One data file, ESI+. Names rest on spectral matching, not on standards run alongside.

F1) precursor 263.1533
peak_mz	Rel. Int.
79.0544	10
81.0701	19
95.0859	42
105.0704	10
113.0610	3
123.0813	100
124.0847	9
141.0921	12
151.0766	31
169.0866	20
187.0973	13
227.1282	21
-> Likely formula C12H22O6 ([M+H]+, ion C12H23O6+). Estimated probability 0.98. Retention 3.6 min. Energy setting: 20.
Peak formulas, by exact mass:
- m/z 79.0544 C6H7+ (C6H16O6 lost)
- m/z 81.0701 C6H9+ (C6H14O6 lost)
- m/z 95.0859 C7H11+ (C5H12O6 lost)
- m/z 105.0704 C8H9+ (C4H14O6 lost)
- m/z 123.0813 C8H11O+ (C4H12O5 lost)
- m/z 141.0921 C8H13O2+ (C4H10O4 lost)
- m/z 151.0766 C9H11O2+ (C3H12O4 lost)
- m/z 169.0866 C9H13O3+ (C3H10O3 lost)
- m/z 187.0973 C9H15O4+ (C3H8O2 lost)
- m/z 227.1282 C12H19O4+ (2 H2O lost)

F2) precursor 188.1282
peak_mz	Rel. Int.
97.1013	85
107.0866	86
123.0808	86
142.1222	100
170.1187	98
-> Likely formula C9H17NO3 ([M+H]+, ion C9H18NO3+). Estimated probability 0.90. Retention 4.0 min. Energy setting: 20.
Peak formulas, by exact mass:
- m/z 97.1013 C7H13+ (C2H5NO3 lost)
- m/z 107.0866 C8H11+ (CH7NO3 lost)
- m/z 123.0808 C8H11O+ (CH7NO2 lost)
- m/z 142.1222 C8H16NO+ (CH2O2 lost)
- m/z 170.1187 C9H16NO2+ (H2O lost)
Possible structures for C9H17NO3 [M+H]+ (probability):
- 9-amino-8-oxononanoic acid, NCC(=O)CCCCCCC(=O)O (23%)
- 8-amino-7-oxononanoic acid, CC(N)C(=O)CCCCCC(=O)O (15%)
- other (62%)

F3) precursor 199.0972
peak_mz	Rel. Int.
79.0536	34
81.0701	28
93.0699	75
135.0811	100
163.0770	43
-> Likely formula C10H14O4 ([M+H]+, ion C10H15O4+). Estimated probability 0.96. Retention 3.9 min. Energy setting: 20.
Peak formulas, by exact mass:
- m/z 79.0536 C6H7+ (C4H8O4 lost)
- m/z 81.0701 C6H9+ (C4H6O4 lost)
- m/z 93.0699 C7H9+ (C3H6O4 lost)
- m/z 135.0811 C9H11O+ (CH2O2 + H2O lost)
- m/z 163.0770 C10H11O2+ (2 H2O lost)

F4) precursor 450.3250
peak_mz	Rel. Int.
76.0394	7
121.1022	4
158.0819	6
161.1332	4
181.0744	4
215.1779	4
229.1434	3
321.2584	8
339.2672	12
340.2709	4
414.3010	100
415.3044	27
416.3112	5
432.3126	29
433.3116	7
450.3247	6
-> [M+H]+ of Glycoursodeoxycholic acid (C26H43NO5); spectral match. CC(CCC(=O)NCC(=O)O)C1CCC2C3C(O)CC4CC(O)CCC4(C)C3CCC12C Ambiguous: Glycohyodeoxycholic acid (CC(CCC(=O)NCC(=O)O)C1CCC2C3CC(O)C4CC(O)CCC4(C)C3CCC12C) fits too. Retention 4.1 min. Energy setting: 20.
Peak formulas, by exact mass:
- m/z 76.0394 C2H6NO2+
- m/z 158.0819 C7H12NO3+
- m/z 215.1779 C16H23+
- m/z 321.2584 C24H33+ (C2H11NO5 lost)
- m/z 339.2672 C24H35O+ (C2H9NO4 lost)
- m/z 414.3010 C26H40NO3+ (2 H2O lost)
- m/z 432.3126 C26H42NO4+ (H2O lost)
- m/z 450.3247 C26H44NO5+ (precursor)

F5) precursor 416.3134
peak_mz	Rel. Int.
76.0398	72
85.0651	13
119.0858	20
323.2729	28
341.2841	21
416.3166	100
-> Composition C26H42NO3+; not identified further. Estimated probability 1.00. Retention 3.9 min. Energy setting: 20.
Peak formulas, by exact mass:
- m/z 76.0398 C2H6NO2+
- m/z 85.0651 C5H9O+
- m/z 119.0858 C9H11+
- m/z 323.2729 C24H35+ (C2H7NO3 lost)
- m/z 341.2841 C24H37O+ (C2H5NO2 lost)
- m/z 416.3166 C26H42NO3+ (precursor)

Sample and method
Sample origin: Homo sapiens
MS platform: Bruker Impact II QqTOF
Clinical group: compensated NAFLD-related cirrhosis
Method: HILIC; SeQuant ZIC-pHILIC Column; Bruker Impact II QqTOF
Material: serum
Run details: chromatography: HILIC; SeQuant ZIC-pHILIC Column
Title: Cirrhosis-related metabolomics study
Repository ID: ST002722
